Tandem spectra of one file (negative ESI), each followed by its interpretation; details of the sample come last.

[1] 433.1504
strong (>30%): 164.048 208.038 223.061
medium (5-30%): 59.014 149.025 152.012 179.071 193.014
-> Likely formula C22H26O9 ([M-H]-, ion C22H25O9-). Collision energy 27.5.
Candidates for C22H26O9 [M-H]-, with the chance of each: COc1cc(C(O)C(C)Oc2c(OC)cc(C=CC(=O)O)cc2OC)cc(OC)c1O (in silico), p=0.13; COc1ccc(C(O)C(CO)Oc2c(OC)cc(C=CC(=O)O)cc2OC)cc1OC (in silico), p=0.04; other, p=0.83
Assigned peaks: 223.061 = C11H11O5-; 208.038 = C10H8O5-•; 193.014 = C9H5O5-; 179.071 = C10H11O3-; 164.048 = C9H8O3-•; 149.025 = C8H5O3-; 59.014 = C2H3O2-

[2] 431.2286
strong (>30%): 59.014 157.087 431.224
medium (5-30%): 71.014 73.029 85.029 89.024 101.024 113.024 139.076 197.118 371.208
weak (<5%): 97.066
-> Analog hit: 3,5,5-Trimethyl-4-[3-(beta-D-glucopyranosyloxy)butyl]-2-cyclohexene-1-one | CC1=CC(=O)CC(C)(C)C1CCC(C)OC1OC(CO)C(O)C(O)C1O | [M+HCOO]- | delta +14.0157 | +CH2. 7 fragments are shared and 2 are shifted. So [M+HCOO]- of C20H34O7. The link is tentative. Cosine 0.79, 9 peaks. Collision energy 27.5.
Assigned peaks: 371.208 = C19H31O7-; 113.024 = C5H5O3-; 101.024 = C4H5O3-; 89.024 = C3H5O3-; 85.029 = C4H5O2-; 73.029 = C3H5O2-; 71.014 = C3H3O2-; 59.014 = C2H3O2-

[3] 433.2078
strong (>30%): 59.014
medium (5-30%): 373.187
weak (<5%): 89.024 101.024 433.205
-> Ion formula C20H33O10-; adduct and structure open. Collision energy 27.5.
Assigned peaks: 433.205 = precursor; 373.187 = C18H29O8-; 59.014 = C2H3O2-

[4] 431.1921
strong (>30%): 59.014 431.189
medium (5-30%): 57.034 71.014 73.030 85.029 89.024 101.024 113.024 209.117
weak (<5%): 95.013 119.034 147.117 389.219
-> Ion formula C20H31O10-; adduct and structure open. Collision energy 27.5.
Assigned peaks: 431.189 = precursor; 113.024 = C5H5O3-; 101.024 = C4H5O3-; 95.013 = C5H3O2-; 89.024 = C3H5O3-; 85.029 = C4H5O2-; 73.030 = C3H5O2-; 71.014 = C3H3O2-; 59.014 = C2H3O2-; 57.034 = C3H5O-

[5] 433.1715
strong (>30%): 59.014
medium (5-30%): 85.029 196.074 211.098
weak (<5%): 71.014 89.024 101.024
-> Level 3: related to the [M+CH3COO]- ion of 2-[(4-hydroxy-3,5-dimethoxyphenyl)methoxy]-6-(hydroxymethyl)oxane-3,4,5-triol, COc1cc(COC2OC(CO)C(O)C(O)C2O)cc(OC)c1O, with +C2H4 (+28.0313 Da). (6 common, 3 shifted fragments) Ion C19H29O11-, neutral C17H26O9. Treat the relationship as a lead only. Collision energy 27.5.
Assigned peaks: 211.098 = C11H15O4-; 101.024 = C4H5O3-; 85.029 = C4H5O2-; 71.014 = C3H3O2-; 59.014 = C2H3O2-

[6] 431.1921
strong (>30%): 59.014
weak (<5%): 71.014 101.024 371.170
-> Ion formula C20H31O10-; adduct and structure open. Collision energy 27.5.
Assigned peaks: 101.024 = C4H5O3-; 71.014 = C3H3O2-; 59.014 = C2H3O2-

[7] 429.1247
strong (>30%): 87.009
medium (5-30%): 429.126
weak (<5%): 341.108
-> Likely formula C15H26O14 ([M-H]-, ion C15H25O14-). Collision energy 27.5.
Assigned peaks: 429.126 = precursor; 87.009 = C3H3O3-

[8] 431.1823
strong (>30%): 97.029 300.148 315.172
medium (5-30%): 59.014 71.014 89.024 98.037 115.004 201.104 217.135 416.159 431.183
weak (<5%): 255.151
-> Ion formula C22H27N2O7-; adduct and structure open. Collision energy 27.5.
Assigned peaks: 431.183 = precursor; 416.159 = C21H24N2O7-•; 315.172 = C18H23N2O3-; 300.148 = C17H20N2O3-•; 217.135 = C13H17N2O-; 201.104 = C12H13N2O-; 115.004 = C4H3O4-; 97.029 = C5H5O2-; 89.024 = C3H5O3-; 71.014 = C3H3O2-; 59.014 = C2H3O2-

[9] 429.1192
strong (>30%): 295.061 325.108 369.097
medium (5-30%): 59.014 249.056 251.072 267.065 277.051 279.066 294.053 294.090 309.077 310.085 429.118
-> Ion formula C22H21O9-; adduct and structure open. Collision energy 27.5.
Assigned peaks: 429.118 = precursor; 325.108 = C19H17O5-; 310.085 = C18H14O5-•; 309.077 = C18H13O5-; 295.061 = C17H11O5-; 294.053 = C17H10O5-•; 279.066 = C17H11O4-; 277.051 = C17H9O4-; 251.072 = C16H11O3-; 249.056 = C16H9O3-; 59.014 = C2H3O2-

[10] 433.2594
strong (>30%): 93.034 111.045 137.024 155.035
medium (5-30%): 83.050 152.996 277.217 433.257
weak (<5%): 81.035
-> Ion formula C25H37O6-; adduct and structure open. Collision energy 27.5.
Assigned peaks: 433.257 = precursor; 277.217 = C18H29O2-; 155.035 = C7H7O4-; 137.024 = C7H5O3-; 111.045 = C6H7O2-; 93.034 = C6H5O-; 83.050 = C5H7O-

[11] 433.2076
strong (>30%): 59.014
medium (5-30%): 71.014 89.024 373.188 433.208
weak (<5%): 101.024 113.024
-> Ion formula C20H33O10-; adduct and structure open. Collision energy 27.5.
Assigned peaks: 433.208 = precursor; 373.188 = C18H29O8-; 89.024 = C3H5O3-; 71.014 = C3H3O2-; 59.014 = C2H3O2-

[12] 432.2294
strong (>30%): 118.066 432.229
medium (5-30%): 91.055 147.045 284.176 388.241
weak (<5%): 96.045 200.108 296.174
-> Likely formula C26H31N3O3 ([M-H]-, ion C26H30N3O3-). Class: Carboxylic acids and derivatives. Collision energy 27.5.
Assigned peaks: 432.229 = precursor; 388.241 = C25H30N3O-; 200.108 = C13H14NO-; 147.045 = C9H7O2-; 118.066 = C8H8N-; 96.045 = C5H6NO-; 91.055 = C7H7-

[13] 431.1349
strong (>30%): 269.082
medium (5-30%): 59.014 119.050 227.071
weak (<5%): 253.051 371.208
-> Likely formula C22H24O9 ([M-H]-, ion C22H23O9-). Collision energy 27.5.
Assigned peaks: 269.082 = C16H13O4-; 227.071 = C14H11O3-; 119.050 = C8H7O-; 59.014 = C2H3O2-

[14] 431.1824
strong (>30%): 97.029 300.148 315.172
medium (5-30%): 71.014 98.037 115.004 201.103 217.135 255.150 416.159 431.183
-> Ion formula C22H27N2O7-; adduct and structure open. Collision energy 27.5.
Assigned peaks: 431.183 = precursor; 416.159 = C21H24N2O7-•; 315.172 = C18H23N2O3-; 300.148 = C17H20N2O3-•; 255.150 = C16H19N2O-; 217.135 = C13H17N2O-; 201.103 = C12H13N2O-; 115.004 = C4H3O4-; 97.029 = C5H5O2-; 71.014 = C3H3O2-

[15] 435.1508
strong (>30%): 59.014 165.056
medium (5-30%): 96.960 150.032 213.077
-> Ion formula C18H27O12-; adduct and structure open. Class: Organooxygen compounds. Collision energy 27.5.
Assigned peaks: 213.077 = C10H13O5-; 165.056 = C9H9O3-; 150.032 = C8H6O3-•; 59.014 = C2H3O2-

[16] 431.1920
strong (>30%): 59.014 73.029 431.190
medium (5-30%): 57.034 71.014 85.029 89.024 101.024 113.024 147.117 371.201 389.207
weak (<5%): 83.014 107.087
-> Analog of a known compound (CC(C=CC1(O)C2(C)COC1(C)CC(OC1OC(CO)C(O)C(O)C1O)C2)=CC(=O)O); mass difference -12.0000, -C. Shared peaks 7, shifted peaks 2. Formula C20H32O10, [M-H]-. The link is tentative. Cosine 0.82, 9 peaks. Collision energy 27.5.
Assigned peaks: 431.190 = precursor; 113.024 = C5H5O3-; 101.024 = C4H5O3-; 89.024 = C3H5O3-; 85.029 = C4H5O2-; 83.014 = C4H3O2-; 73.029 = C3H5O2-; 71.014 = C3H3O2-; 59.014 = C2H3O2-; 57.034 = C3H5O-

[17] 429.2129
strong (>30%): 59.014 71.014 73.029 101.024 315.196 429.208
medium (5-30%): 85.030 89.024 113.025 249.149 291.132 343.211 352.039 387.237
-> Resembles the [M-H]- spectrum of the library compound (CC(=CCC(COC1OC(CO)C(O)C(O)C1O)C(C)C(=O)O)CC1CC(C)C(=O)O1, m/z 445.2079); the precursor differs by -O. (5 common, 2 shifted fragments) Likely C21H34O9, observed as [M-H]-. The formula is firmer than the structure. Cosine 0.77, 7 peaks. Collision energy 27.5.
Assigned peaks: 113.025 = C5H5O3-; 101.024 = C4H5O3-; 89.024 = C3H5O3-; 85.030 = C4H5O2-; 73.029 = C3H5O2-; 71.014 = C3H3O2-; 59.014 = C2H3O2-

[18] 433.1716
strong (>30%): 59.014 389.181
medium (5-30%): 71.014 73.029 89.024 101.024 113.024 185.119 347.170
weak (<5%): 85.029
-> Likely formula C19H30O11 ([M-H]-, ion C19H29O11-). Collision energy 27.5.
Assigned peaks: 389.181 = C18H29O9-; 185.119 = C10H17O3-; 113.024 = C5H5O3-; 101.024 = C4H5O3-; 89.024 = C3H5O3-; 73.029 = C3H5O2-; 71.014 = C3H3O2-; 59.014 = C2H3O2-

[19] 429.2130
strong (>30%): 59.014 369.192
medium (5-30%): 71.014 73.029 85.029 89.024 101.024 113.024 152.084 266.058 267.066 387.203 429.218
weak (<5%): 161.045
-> Ion formula C21H33O9-; adduct and structure open. Collision energy 27.5.
Assigned peaks: 429.218 = precursor; 387.203 = C19H31O8-; 369.192 = C19H29O7-; 161.045 = C6H9O5-; 113.024 = C5H5O3-; 101.024 = C4H5O3-; 89.024 = C3H5O3-; 85.029 = C4H5O2-; 73.029 = C3H5O2-; 71.014 = C3H3O2-; 59.014 = C2H3O2-

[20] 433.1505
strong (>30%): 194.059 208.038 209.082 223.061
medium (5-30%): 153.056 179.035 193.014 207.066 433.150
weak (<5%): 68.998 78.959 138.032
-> Best ion formula, uncertain: C22H25O9-. Collision energy 27.5.
Assigned peaks: 433.150 = precursor; 223.061 = C11H11O5-; 209.082 = C11H13O4-; 208.038 = C10H8O5-•; 207.066 = C11H11O4-; 194.059 = C10H10O4-•; 193.014 = C9H5O5-; 179.035 = C9H7O4-; 153.056 = C8H9O3-; 68.998 = C3HO2-

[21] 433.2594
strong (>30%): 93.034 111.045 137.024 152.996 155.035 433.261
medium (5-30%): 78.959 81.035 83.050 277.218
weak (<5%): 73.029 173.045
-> Ion formula C25H37O6-; adduct and structure open. Collision energy 27.5.
Assigned peaks: 433.261 = precursor; 277.218 = C18H29O2-; 155.035 = C7H7O4-; 137.024 = C7H5O3-; 111.045 = C6H7O2-; 93.034 = C6H5O-; 83.050 = C5H7O-; 81.035 = C5H5O-; 73.029 = C3H5O2-

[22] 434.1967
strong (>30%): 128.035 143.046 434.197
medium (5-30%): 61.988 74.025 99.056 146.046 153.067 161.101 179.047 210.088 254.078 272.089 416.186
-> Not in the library, but it fragments like S-hexyl-glutathione (CCCCCCSCC(NC(=O)CCC(N)C(=O)O)C(=O)NCC(=O)O) offset by +44.0262 = +C2H4O. (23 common, 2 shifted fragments) That gives C18H33N3O7S ([M-H]-). The link is tentative. Collision energy 27.5.
Assigned peaks: 434.197 = precursor; 416.186 = C18H30N3O6S-; 272.089 = C10H14N3O6-; 254.078 = C10H12N3O5-; 210.088 = C9H12N3O3-; 179.047 = C8H7N2O3-; 161.101 = C8H17OS-; 153.067 = C7H9N2O2-; 146.046 = C5H8NO4-; 143.046 = C5H7N2O3-; 128.035 = C5H6NO3-; 99.056 = C4H7N2O-; 74.025 = C2H4NO2-

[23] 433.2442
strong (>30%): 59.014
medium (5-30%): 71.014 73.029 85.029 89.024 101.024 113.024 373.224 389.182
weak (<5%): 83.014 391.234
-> Ion formula C21H37O9-; adduct and structure open. Collision energy 27.5.
Assigned peaks: 389.182 = C18H29O9-; 373.224 = C19H33O7-; 113.024 = C5H5O3-; 101.024 = C4H5O3-; 89.024 = C3H5O3-; 85.029 = C4H5O2-; 83.014 = C4H3O2-; 73.029 = C3H5O2-; 71.014 = C3H3O2-; 59.014 = C2H3O2-

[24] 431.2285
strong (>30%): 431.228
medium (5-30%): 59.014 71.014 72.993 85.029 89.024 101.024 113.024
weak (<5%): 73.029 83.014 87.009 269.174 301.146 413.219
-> Likely formula C21H36O9 ([M-H]-, ion C21H35O9-). Collision energy 27.5.
Assigned peaks: 431.228 = precursor; 413.219 = C21H33O8-; 301.146 = C18H21O4-; 113.024 = C5H5O3-; 101.024 = C4H5O3-; 89.024 = C3H5O3-; 87.009 = C3H3O3-; 85.029 = C4H5O2-; 83.014 = C4H3O2-; 73.029 = C3H5O2-; 72.993 = C2HO3-; 71.014 = C3H3O2-; 59.014 = C2H3O2-

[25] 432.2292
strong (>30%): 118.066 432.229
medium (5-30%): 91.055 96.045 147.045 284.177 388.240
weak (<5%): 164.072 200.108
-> Likely formula C26H31N3O3 ([M-H]-, ion C26H30N3O3-). Class: Carboxylic acids and derivatives. Collision energy 27.5.
Assigned peaks: 432.229 = precursor; 388.240 = C25H30N3O-; 284.177 = C17H22N3O-; 200.108 = C13H14NO-; 164.072 = C9H10NO2-; 147.045 = C9H7O2-; 118.066 = C8H8N-; 96.045 = C5H6NO-; 91.055 = C7H7-

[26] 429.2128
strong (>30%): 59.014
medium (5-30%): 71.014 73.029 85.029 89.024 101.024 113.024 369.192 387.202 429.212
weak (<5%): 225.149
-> Ion formula C21H33O9-; adduct and structure open. Collision energy 27.5.
Assigned peaks: 429.212 = precursor; 387.202 = C19H31O8-; 369.192 = C19H29O7-; 113.024 = C5H5O3-; 101.024 = C4H5O3-; 89.024 = C3H5O3-; 85.029 = C4H5O2-; 73.029 = C3H5O2-; 71.014 = C3H3O2-; 59.014 = C2H3O2-

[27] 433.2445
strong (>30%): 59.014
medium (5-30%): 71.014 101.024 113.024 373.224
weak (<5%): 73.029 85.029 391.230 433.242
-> Ion formula C21H37O9-; adduct and structure open. Collision energy 27.5.
Assigned peaks: 433.242 = precursor; 373.224 = C19H33O7-; 113.024 = C5H5O3-; 101.024 = C4H5O3-; 85.029 = C4H5O2-; 73.029 = C3H5O2-; 71.014 = C3H3O2-; 59.014 = C2H3O2-

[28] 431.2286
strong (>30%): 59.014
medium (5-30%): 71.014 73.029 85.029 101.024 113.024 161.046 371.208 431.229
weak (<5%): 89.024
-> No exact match. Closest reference: 3,5,5-Trimethyl-4-[3-(beta-D-glucopyranosyloxy)butyl]-2-cyclohexene-1-one, CC1=CC(=O)CC(C)(C)C1CCC(C)OC1OC(CO)C(O)C(O)C1O ([M+HCOO]- 417.2130), shifted by +14.0157 (+CH2). (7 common, 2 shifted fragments) So [M+HCOO]- of C20H34O7. Likely change: one more CH2 (methylated form or homolog). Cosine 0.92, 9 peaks. Collision energy 27.5.
Assigned peaks: 431.229 = precursor; 371.208 = C19H31O7-; 161.046 = C6H9O5-; 113.024 = C5H5O3-; 101.024 = C4H5O3-; 89.024 = C3H5O3-; 85.029 = C4H5O2-; 73.029 = C3H5O2-; 71.014 = C3H3O2-; 59.014 = C2H3O2-

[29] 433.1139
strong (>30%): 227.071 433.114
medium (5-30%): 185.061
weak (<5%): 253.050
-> Likely formula C21H22O10 ([M-H]-, ion C21H21O10-). Class: Stilbenes. Collision energy 27.5.
Assigned peaks: 433.114 = precursor; 253.050 = C15H9O4-; 227.071 = C14H11O3-; 185.061 = C12H9O2-

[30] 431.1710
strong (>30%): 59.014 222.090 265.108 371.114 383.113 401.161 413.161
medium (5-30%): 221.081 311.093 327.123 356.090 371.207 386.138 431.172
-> Likely formula C23H28O8 ([M-H]-, ion C23H27O8-). Collision energy 27.5.
Candidates for C23H28O8 [M-H]-, with the chance of each: COc1cc(C2Oc3c(OC)cc(CCCOC(C)=O)cc3C2CO)cc(OC)c1O (in silico), p=0.19; COc1ccc(C2OCC(C(=O)c3cc(OC)c(OC)c(OC)c3)C2CO)cc1OC, p=0.04; other, p=0.77
Assigned peaks: 431.172 = precursor; 413.161 = C23H25O7-; 401.161 = C22H25O7-; 386.138 = C21H22O7-•; 383.113 = C21H19O7-; 371.114 = C20H19O7-; 356.090 = C19H16O7-•; 311.093 = C18H15O5-; 265.108 = C14H17O5-; 222.090 = C12H14O4-•; 221.081 = C12H13O4-; 59.014 = C2H3O2-

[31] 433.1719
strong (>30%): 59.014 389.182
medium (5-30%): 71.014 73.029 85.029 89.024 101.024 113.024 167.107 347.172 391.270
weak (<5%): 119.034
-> Ion formula C19H29O11-; adduct and structure open. Collision energy 27.5.
Assigned peaks: 389.182 = C18H29O9-; 347.172 = C16H27O8-; 167.107 = C10H15O2-; 113.024 = C5H5O3-; 101.024 = C4H5O3-; 89.024 = C3H5O3-; 85.029 = C4H5O2-; 73.029 = C3H5O2-; 71.014 = C3H3O2-; 59.014 = C2H3O2-

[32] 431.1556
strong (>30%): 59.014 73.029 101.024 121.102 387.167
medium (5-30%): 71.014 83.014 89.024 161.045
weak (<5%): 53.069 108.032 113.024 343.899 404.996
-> Ion formula C19H27O11-; adduct and structure open. Collision energy 27.5.
Assigned peaks: 387.167 = C18H27O9-; 161.045 = C6H9O5-; 121.102 = C9H13-; 113.024 = C5H5O3-; 101.024 = C4H5O3-; 89.024 = C3H5O3-; 83.014 = C4H3O2-; 73.029 = C3H5O2-; 71.014 = C3H3O2-; 59.014 = C2H3O2-

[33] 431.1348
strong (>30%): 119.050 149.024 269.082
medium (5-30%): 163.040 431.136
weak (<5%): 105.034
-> Likely formula C22H24O9 ([M-H]-, ion C22H23O9-). Collision energy 27.5.
Assigned peaks: 431.136 = precursor; 269.082 = C16H13O4-; 163.040 = C9H7O3-; 149.024 = C8H5O3-; 119.050 = C8H7O-; 105.034 = C7H5O-

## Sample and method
Organism listed for the study: Selaginella moellendorffii
Acquired on: Q Exactive
Project: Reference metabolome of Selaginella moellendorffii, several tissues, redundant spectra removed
